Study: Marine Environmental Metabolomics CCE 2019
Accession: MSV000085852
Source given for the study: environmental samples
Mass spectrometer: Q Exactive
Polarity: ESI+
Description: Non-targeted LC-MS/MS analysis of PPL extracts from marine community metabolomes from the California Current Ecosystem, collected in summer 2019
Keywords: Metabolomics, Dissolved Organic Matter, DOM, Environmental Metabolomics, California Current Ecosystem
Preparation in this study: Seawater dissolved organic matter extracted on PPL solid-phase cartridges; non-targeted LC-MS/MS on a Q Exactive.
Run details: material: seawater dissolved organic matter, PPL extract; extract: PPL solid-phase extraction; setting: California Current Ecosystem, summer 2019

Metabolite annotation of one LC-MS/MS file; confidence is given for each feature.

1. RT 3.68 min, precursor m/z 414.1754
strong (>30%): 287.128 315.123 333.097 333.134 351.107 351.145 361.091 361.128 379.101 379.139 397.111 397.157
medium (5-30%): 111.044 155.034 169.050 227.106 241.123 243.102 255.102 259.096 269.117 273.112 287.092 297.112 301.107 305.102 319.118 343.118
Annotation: Likely formula C19H24O9 ([M+NH4]+, ion C19H28NO9+).
Annotated peaks: 379.139 = C19H23O8+ (H2O + NH3 lost); 361.128 = C19H21O7+ (2 H2O + NH3 lost); 351.145 = C18H23O7+ (CH5NO2 lost); 351.107 = C17H19O8+ (C2H9NO lost); 343.118 = C19H19O6+ (H9NO3 lost); 333.134 = C18H21O6+ (CH7NO3 lost); 319.118 = C17H19O6+ (C2H9NO3 lost); 315.123 = C18H19O5+ (CH9NO4 lost); 305.102 = C16H17O6+; 301.107 = C17H17O5+; 297.112 = C18H17O4+; 287.092 = C16H15O5+; 273.112 = C16H17O4+; 269.117 = C17H17O3+; 255.102 = C16H15O3+; 241.123 = C16H17O2+; 169.050 = C8H9O4+; 155.034 = C7H7O4+; 111.044 = C6H7O2+

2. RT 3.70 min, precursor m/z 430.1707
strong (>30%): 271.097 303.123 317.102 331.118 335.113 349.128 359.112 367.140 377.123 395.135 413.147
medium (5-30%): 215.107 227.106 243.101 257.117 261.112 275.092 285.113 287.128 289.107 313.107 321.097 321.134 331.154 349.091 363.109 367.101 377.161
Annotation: Likely formula C19H24O10 ([M+NH4]+, ion C19H28NO10+).
Annotated peaks: 413.147 = C19H25O10+ (NH3 lost); 395.135 = C19H23O9+ (H2O + NH3 lost); 377.123 = C19H21O8+ (2 H2O + NH3 lost); 367.140 = C18H23O8+ (CH5NO2 lost); 363.109 = C18H19O8+ (CH9NO2 lost); 349.128 = C18H21O7+ (CH7NO3 lost); 335.113 = C17H19O7+ (C2H9NO3 lost); 331.118 = C18H19O6+ (CH9NO4 lost); 321.134 = C17H21O6+; 321.097 = C16H17O7+; 317.102 = C17H17O6+; 313.107 = C18H17O5+; 303.123 = C17H19O5+; 289.107 = C16H17O5+; 287.128 = C17H19O4+; 285.113 = C17H17O4+; 271.097 = C16H15O4+; 215.107 = C14H15O2+

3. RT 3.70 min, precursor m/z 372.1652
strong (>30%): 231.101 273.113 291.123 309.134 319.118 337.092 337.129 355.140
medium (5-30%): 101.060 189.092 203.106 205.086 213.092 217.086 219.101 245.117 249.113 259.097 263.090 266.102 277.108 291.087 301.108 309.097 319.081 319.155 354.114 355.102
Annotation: Likely formula C17H22O8 ([M+NH4]+, ion C17H26NO8+).
Annotated peaks: 355.140 = C17H23O8+ (NH3 lost); 337.129 = C17H21O7+ (H2O + NH3 lost); 319.118 = C17H19O6+ (2 H2O + NH3 lost); 309.134 = C16H21O6+ (CH5NO2 lost); 309.097 = C15H17O7+ (C2H9NO lost); 301.108 = C17H17O5+ (H9NO3 lost); 291.123 = C16H19O5+ (CH7NO3 lost); 291.087 = C15H15O6+ (C2H11NO2 lost); 277.108 = C15H17O5+ (C2H9NO3 lost); 273.113 = C16H17O4+ (CH9NO4 lost); 259.097 = C15H15O4+; 249.113 = C14H17O4+; 245.117 = C15H17O3+; 213.092 = C14H13O2+; 205.086 = C12H13O3+; 203.106 = C13H15O2+; 189.092 = C12H13O2+; 101.060 = C5H9O2+

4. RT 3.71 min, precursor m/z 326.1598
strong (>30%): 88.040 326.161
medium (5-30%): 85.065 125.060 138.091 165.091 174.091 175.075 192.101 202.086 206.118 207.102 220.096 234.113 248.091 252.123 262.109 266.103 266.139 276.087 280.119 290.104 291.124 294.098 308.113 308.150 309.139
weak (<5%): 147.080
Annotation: Composition C16H24NO6+; not identified further.
Annotated peaks: 326.161 = precursor; 308.150 = C16H22NO5+ (H2O lost); 291.124 = C16H19O5+ (H2O + NH3 lost); 280.119 = C14H18NO5+ (C2H6O lost); 266.139 = C14H20NO4+ (C2H4O2 lost); 266.103 = C13H16NO5+ (C3H8O lost); 262.109 = C14H16NO4+ (C2H8O2 lost); 234.113 = C13H16NO3+ (C3H8O3 lost); 207.102 = C12H15O3+; 206.118 = C12H16NO2+; 175.075 = C11H11O2+; 165.091 = C10H13O2+; 147.080 = C10H11O+; 138.091 = C8H12NO+; 125.060 = C7H9O2+; 88.040 = C3H6NO2+; 85.065 = C5H9O+

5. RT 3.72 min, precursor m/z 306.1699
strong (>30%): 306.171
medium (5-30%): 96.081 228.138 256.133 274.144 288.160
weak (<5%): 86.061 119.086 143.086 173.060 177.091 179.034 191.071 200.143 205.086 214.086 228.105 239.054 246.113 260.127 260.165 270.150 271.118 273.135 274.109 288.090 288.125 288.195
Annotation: Likely formula C17H23NO4 ([M+H]+, ion C17H24NO4+).
Annotated peaks: 306.171 = precursor; 288.160 = C17H22NO3+ (H2O lost); 274.144 = C16H20NO3+ (CH4O lost); 270.150 = C17H20NO2+ (2 H2O lost); 260.165 = C16H22NO2+ (CH2O2 lost); 256.133 = C16H18NO2+ (CH6O2 lost); 246.113 = C14H16NO3+ (C3H8O lost); 228.138 = C15H18NO+ (C2H6O3 lost); 205.086 = C12H13O3+; 200.143 = C14H18N+; 191.071 = C11H11O3+; 179.034 = C9H7O4+; 177.091 = C11H13O2+; 173.060 = C11H9O2+; 143.086 = C11H11+; 119.086 = C9H11+; 96.081 = C6H10N+; 86.061 = C4H8NO+

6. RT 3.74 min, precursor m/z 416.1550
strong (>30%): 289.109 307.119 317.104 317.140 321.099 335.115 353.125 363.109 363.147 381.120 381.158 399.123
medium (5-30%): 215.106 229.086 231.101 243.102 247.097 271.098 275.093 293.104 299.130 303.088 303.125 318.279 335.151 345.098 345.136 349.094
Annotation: Likely formula C18H22O10 ([M+NH4]+, ion C18H26NO10+).
Annotated peaks: 381.120 = C18H21O9+ (H2O + NH3 lost); 363.109 = C18H19O8+ (2 H2O + NH3 lost); 353.125 = C17H21O8+ (CH5NO2 lost); 349.094 = C17H17O8+ (CH9NO2 lost); 345.098 = C18H17O7+ (H9NO3 lost); 335.115 = C17H19O7+ (CH7NO3 lost); 321.099 = C16H17O7+ (C2H9NO3 lost); 317.104 = C17H17O6+ (CH9NO4 lost); 307.119 = C16H19O6+; 303.125 = C17H19O5+; 303.088 = C16H15O6+; 293.104 = C15H17O6+; 289.109 = C16H17O5+; 275.093 = C15H15O5+; 271.098 = C16H15O4+; 247.097 = C14H15O4+; 243.102 = C15H15O3+

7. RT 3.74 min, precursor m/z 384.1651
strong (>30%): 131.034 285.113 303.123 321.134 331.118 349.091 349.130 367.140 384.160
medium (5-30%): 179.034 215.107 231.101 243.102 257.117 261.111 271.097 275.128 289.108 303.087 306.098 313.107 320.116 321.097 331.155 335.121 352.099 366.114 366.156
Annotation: Composition C18H26NO8+; not identified further.
Annotated peaks: 367.140 = C18H23O8+ (NH3 lost); 366.156 = C18H24NO7+ (H2O lost); 349.130 = C18H21O7+ (H2O + NH3 lost); 331.118 = C18H19O6+ (2 H2O + NH3 lost); 321.134 = C17H21O6+ (CH5NO2 lost); 321.097 = C16H17O7+ (C2H9NO lost); 306.098 = C15H16NO6+ (C3H10O2 lost); 303.123 = C17H19O5+ (CH7NO3 lost); 303.087 = C16H15O6+ (C2H11NO2 lost); 289.108 = C16H17O5+ (C2H9NO3 lost); 285.113 = C17H17O4+ (CH9NO4 lost); 275.128 = C16H19O4+; 271.097 = C16H15O4+; 257.117 = C16H17O3+; 243.102 = C15H15O3+; 215.107 = C14H15O2+; 179.034 = C9H7O4+; 131.034 = C5H7O4+

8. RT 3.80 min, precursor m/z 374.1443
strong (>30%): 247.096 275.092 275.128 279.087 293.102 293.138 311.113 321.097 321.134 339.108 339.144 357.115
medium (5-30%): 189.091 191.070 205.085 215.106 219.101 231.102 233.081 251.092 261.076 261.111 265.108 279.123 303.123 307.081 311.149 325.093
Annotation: Likely formula C16H20O9 ([M+NH4]+, ion C16H24NO9+).
Annotated peaks: 339.108 = C16H19O8+ (H2O + NH3 lost); 325.093 = C15H17O8+ (CH7NO lost); 321.097 = C16H17O7+ (2 H2O + NH3 lost); 311.113 = C15H19O7+ (CH5NO2 lost); 307.081 = C15H15O7+ (CH9NO2 lost); 293.102 = C15H17O6+ (CH7NO3 lost); 279.123 = C15H19O5+ (CH5NO4 lost); 279.087 = C14H15O6+ (C2H9NO3 lost); 275.092 = C15H15O5+ (CH9NO4 lost); 265.108 = C14H17O5+; 261.076 = C14H13O5+; 251.092 = C13H15O5+; 233.081 = C13H13O4+; 231.102 = C14H15O3+; 219.101 = C13H15O3+; 189.091 = C12H13O2+

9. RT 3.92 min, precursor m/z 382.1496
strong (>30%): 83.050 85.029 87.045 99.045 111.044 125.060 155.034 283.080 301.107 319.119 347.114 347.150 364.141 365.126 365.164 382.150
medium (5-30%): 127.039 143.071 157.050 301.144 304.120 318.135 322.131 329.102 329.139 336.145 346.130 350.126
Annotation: Composition C18H24NO8+; not identified further.
Annotated peaks: 382.150 = precursor; 365.126 = C18H21O8+ (NH3 lost); 364.141 = C18H22NO7+ (H2O lost); 347.114 = C18H19O7+ (H2O + NH3 lost); 346.130 = C18H20NO6+ (2 H2O lost); 336.145 = C17H22NO6+ (CH2O2 lost); 329.102 = C18H17O6+ (2 H2O + NH3 lost); 322.131 = C16H20NO6+ (C2H4O2 lost); 319.119 = C17H19O6+ (CH5NO2 lost); 318.135 = C17H20NO5+ (CH2O2 + H2O lost); 304.120 = C16H18NO5+ (C2H6O3 lost); 301.107 = C17H17O5+ (CH7NO3 lost); 157.050 = C7H9O4+; 155.034 = C7H7O4+; 143.071 = C7H11O3+; 127.039 = C6H7O3+; 125.060 = C7H9O2+; 111.044 = C6H7O2+; 99.045 = C5H7O2+; 87.045 = C4H7O2+; 85.029 = C4H5O2+; 83.050 = C5H7O+

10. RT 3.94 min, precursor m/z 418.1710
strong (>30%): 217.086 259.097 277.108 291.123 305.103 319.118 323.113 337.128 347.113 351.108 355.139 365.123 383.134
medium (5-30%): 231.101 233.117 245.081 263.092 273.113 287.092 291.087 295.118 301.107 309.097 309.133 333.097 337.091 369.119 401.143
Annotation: Likely formula C18H24O10 ([M+NH4]+, ion C18H28NO10+).
Annotated peaks: 383.134 = C18H23O9+ (H2O + NH3 lost); 369.119 = C17H21O9+ (CH7NO lost); 365.123 = C18H21O8+ (2 H2O + NH3 lost); 355.139 = C17H23O8+ (CH5NO2 lost); 351.108 = C17H19O8+ (CH9NO2 lost); 347.113 = C18H19O7+ (H9NO3 lost); 337.128 = C17H21O7+ (CH7NO3 lost); 333.097 = C17H17O7+ (CH11NO3 lost); 323.113 = C16H19O7+ (C2H9NO3 lost); 319.118 = C17H19O6+ (CH9NO4 lost); 309.133 = C16H21O6+; 309.097 = C15H17O7+; 305.103 = C16H17O6+; 301.107 = C17H17O5+; 295.118 = C15H19O6+; 291.123 = C16H19O5+; 291.087 = C15H15O6+; 287.092 = C16H15O5+; 277.108 = C15H17O5+; 273.113 = C16H17O4+; 259.097 = C15H15O4+; 217.086 = C13H13O3+

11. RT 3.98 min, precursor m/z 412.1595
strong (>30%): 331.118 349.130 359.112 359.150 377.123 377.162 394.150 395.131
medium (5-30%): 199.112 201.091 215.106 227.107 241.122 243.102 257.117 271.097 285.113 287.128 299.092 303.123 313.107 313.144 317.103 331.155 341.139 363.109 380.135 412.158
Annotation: Composition C19H26NO9+; not identified further.
Annotated peaks: 412.158 = precursor; 394.150 = C19H24NO8+ (H2O lost); 380.135 = C18H22NO8+ (CH4O lost); 377.123 = C19H21O8+ (H2O + NH3 lost); 363.109 = C18H19O8+ (CH7NO lost); 349.130 = C18H21O7+ (CH5NO2 lost); 331.118 = C18H19O6+ (CH7NO3 lost); 317.103 = C17H17O6+ (C2H9NO3 lost); 303.123 = C17H19O5+; 299.092 = C17H15O5+; 287.128 = C17H19O4+; 285.113 = C17H17O4+; 271.097 = C16H15O4+; 257.117 = C16H17O3+; 243.102 = C15H15O3+; 241.122 = C16H17O2+; 227.107 = C15H15O2+; 201.091 = C13H13O2+; 199.112 = C14H15O+

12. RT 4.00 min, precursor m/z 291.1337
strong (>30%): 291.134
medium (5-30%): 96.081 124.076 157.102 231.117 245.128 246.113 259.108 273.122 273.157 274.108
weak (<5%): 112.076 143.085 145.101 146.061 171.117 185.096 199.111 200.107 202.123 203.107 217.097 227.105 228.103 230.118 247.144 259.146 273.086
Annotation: Composition C15H19N2O4+; not identified further.
Annotated peaks: 291.134 = precursor; 274.108 = C15H16NO4+ (NH3 lost); 259.108 = C14H15N2O3+ (CH4O lost); 247.144 = C14H19N2O2+ (CO2 lost); 246.113 = C14H16NO3+ (CH3NO lost); 245.128 = C14H17N2O2+ (CH2O2 lost); 230.118 = C14H16NO2+ (CH3NO2 lost); 228.103 = C14H14NO2+ (CH5NO2 lost); 217.097 = C12H13N2O2+ (C3H6O2 lost); 203.107 = C13H15O2+ (C2H4N2O2 lost); 202.123 = C13H16NO+ (C2H3NO3 lost); 200.107 = C13H14NO+ (C2H5NO3 lost); 185.096 = C13H13O+; 171.117 = C13H15+; 157.102 = C12H13+; 146.061 = C9H8NO+; 145.101 = C11H13+; 143.085 = C11H11+; 124.076 = C7H10NO+; 112.076 = C6H10NO+; 96.081 = C6H10N+

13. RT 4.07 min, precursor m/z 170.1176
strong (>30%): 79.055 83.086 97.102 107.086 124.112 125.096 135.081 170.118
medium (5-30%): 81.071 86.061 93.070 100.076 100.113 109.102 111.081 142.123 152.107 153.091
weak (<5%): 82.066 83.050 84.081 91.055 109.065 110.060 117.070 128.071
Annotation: Composition C9H16NO2+; not identified further.
Annotated peaks: 170.118 = precursor; 153.091 = C9H13O2+ (NH3 lost); 152.107 = C9H14NO+ (H2O lost); 142.123 = C8H16NO+ (CO lost); 135.081 = C9H11O+ (H2O + NH3 lost); 128.071 = C6H10NO2+ (C3H6 lost); 125.096 = C8H13O+ (CH3NO lost); 124.112 = C8H14N+ (CH2O2 lost); 117.070 = C9H9+ (2 H2O + NH3 lost); 111.081 = C7H11O+ (C2H5NO lost); 109.102 = C8H13+ (CH3NO2 lost); 107.086 = C8H11+ (CH5NO2 lost); 100.113 = C6H14N+ (C3H2O2 lost); 100.076 = C5H10NO+ (C4H6O lost); 97.102 = C7H13+ (C2H3NO2 lost); 93.070 = C7H9+ (C2H7NO2 lost); 91.055 = C7H7+ (C2H9NO2 lost); 86.061 = C4H8NO+ (C5H8O lost); 83.086 = C6H11+ (C3H5NO2 lost); 83.050 = C5H7O+ (C4H9NO lost); 81.071 = C6H9+ (C3H7NO2 lost); 79.055 = C6H7+ (C3H9NO2 lost)
Structure candidates for C9H17NO3 [M+H-H2O]+, most likely first: 9-amino-9-oxononanoic acid, NC(=O)CCCCCCCC(=O)O (10%); not listed (90%)

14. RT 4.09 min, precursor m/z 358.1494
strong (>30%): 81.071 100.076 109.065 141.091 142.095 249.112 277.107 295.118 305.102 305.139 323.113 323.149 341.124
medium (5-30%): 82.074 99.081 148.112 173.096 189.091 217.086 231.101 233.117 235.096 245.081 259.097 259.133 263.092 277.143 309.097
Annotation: Composition C16H24NO8+; not identified further.
Annotated peaks: 341.124 = C16H21O8+ (NH3 lost); 323.113 = C16H19O7+ (H2O + NH3 lost); 309.097 = C15H17O7+ (CH7NO lost); 305.102 = C16H17O6+ (2 H2O + NH3 lost); 295.118 = C15H19O6+ (CH5NO2 lost); 277.107 = C15H17O5+ (CH7NO3 lost); 263.092 = C14H15O5+ (C2H9NO3 lost); 259.097 = C15H15O4+ (CH9NO4 lost); 249.112 = C14H17O4+; 233.117 = C14H17O3+; 217.086 = C13H13O3+; 189.091 = C12H13O2+; 173.096 = C12H13O+; 141.091 = C8H13O2+; 109.065 = C7H9O+; 99.081 = C6H11O+; 81.071 = C6H9+

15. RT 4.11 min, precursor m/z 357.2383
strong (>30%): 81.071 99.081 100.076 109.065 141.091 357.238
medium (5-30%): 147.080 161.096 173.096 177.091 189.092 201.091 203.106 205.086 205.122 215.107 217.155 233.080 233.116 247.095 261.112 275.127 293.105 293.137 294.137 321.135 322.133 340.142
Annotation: Composition C18H33N2O5+; not identified further.
Annotated peaks: 357.238 = precursor; 217.155 = C10H21N2O3+; 189.092 = C12H13O2+; 177.091 = C11H13O2+; 173.096 = C12H13O+; 161.096 = C11H13O+; 147.080 = C10H11O+; 141.091 = C8H13O2+; 109.065 = C7H9O+; 100.076 = C5H10NO+; 99.081 = C6H11O+; 81.071 = C6H9+

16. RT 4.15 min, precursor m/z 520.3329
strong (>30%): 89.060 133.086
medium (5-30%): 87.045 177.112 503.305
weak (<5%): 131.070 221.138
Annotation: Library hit: undecaethylene glycol; C22H46O12; [M+NH4]+; C(CO)OCCOCCOCCOCCOCCOCCOCCOCCOCCOCCO. Class: Organooxygen compounds.
Annotated peaks: 221.138 = C10H21O5+; 177.112 = C8H17O4+; 133.086 = C6H13O3+; 131.070 = C6H11O3+; 89.060 = C4H9O2+; 87.045 = C4H7O2+

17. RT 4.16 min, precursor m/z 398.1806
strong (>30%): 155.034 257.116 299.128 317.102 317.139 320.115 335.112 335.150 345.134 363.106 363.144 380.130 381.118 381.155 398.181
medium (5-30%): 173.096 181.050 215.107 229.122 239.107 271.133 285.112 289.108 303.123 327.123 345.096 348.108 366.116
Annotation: Composition C19H28NO8+; not identified further.
Annotated peaks: 398.181 = precursor; 381.155 = C19H25O8+ (NH3 lost); 363.144 = C19H23O7+ (H2O + NH3 lost); 345.134 = C19H21O6+ (2 H2O + NH3 lost); 335.150 = C18H23O6+ (CH5NO2 lost); 335.112 = C17H19O7+ (C2H9NO lost); 327.123 = C19H19O5+ (H9NO3 lost); 320.115 = C16H18NO6+ (C3H10O2 lost); 317.139 = C18H21O5+ (CH7NO3 lost); 303.123 = C17H19O5+ (C2H9NO3 lost); 299.128 = C18H19O4+ (CH9NO4 lost); 289.108 = C16H17O5+; 285.112 = C17H17O4+; 271.133 = C17H19O3+; 239.107 = C16H15O2+; 215.107 = C14H15O2+; 181.050 = C9H9O4+; 173.096 = C12H13O+; 155.034 = C7H7O4+

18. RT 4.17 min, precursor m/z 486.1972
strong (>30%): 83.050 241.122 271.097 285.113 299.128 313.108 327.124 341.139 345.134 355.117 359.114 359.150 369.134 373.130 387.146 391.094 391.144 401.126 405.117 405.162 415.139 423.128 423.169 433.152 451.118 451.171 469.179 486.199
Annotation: Likely formula C22H28O11 ([M+NH4]+, ion C22H32NO11+).
Annotated peaks: 486.199 = precursor; 433.152 = C22H25O9+ (2 H2O + NH3 lost); 415.139 = C22H23O8+ (H9NO3 lost); 401.126 = C21H21O8+ (CH11NO3 lost); 387.146 = C21H23O7+ (CH9NO4 lost); 373.130 = C20H21O7+; 369.134 = C21H21O6+; 359.150 = C20H23O6+; 359.114 = C19H19O7+; 345.134 = C19H21O6+; 341.139 = C20H21O5+; 327.124 = C19H19O5+; 241.122 = C16H17O2+; 83.050 = C5H7O+

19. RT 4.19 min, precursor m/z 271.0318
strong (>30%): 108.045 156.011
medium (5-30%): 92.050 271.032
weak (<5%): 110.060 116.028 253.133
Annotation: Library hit: sulfamethizole; C9H10N4O2S2; [M+H]+; c1(NS(=O)(=O)c2ccc(N)cc2)nnc(C)s1.
Annotated peaks: 271.032 = precursor; 156.011 = C6H6NO2S+; 116.028 = C3H6N3S+; 110.060 = C6H8NO+; 108.045 = C6H6NO+; 92.050 = C6H6N+

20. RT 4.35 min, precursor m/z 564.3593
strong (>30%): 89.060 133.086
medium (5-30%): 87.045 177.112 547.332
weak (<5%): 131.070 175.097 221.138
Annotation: dodecaethylene glycol, C24H50O13, [M+NH4]+, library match (level 2). SMILES OCCOCCOCCOCCOCCOCCOCCOCCOCCOCCOCCOCCO.
Annotated peaks: 547.332 = C24H51O13+ (NH3 lost); 221.138 = C10H21O5+; 177.112 = C8H17O4+; 175.097 = C8H15O4+; 133.086 = C6H13O3+; 131.070 = C6H11O3+; 89.060 = C4H9O2+; 87.045 = C4H7O2+
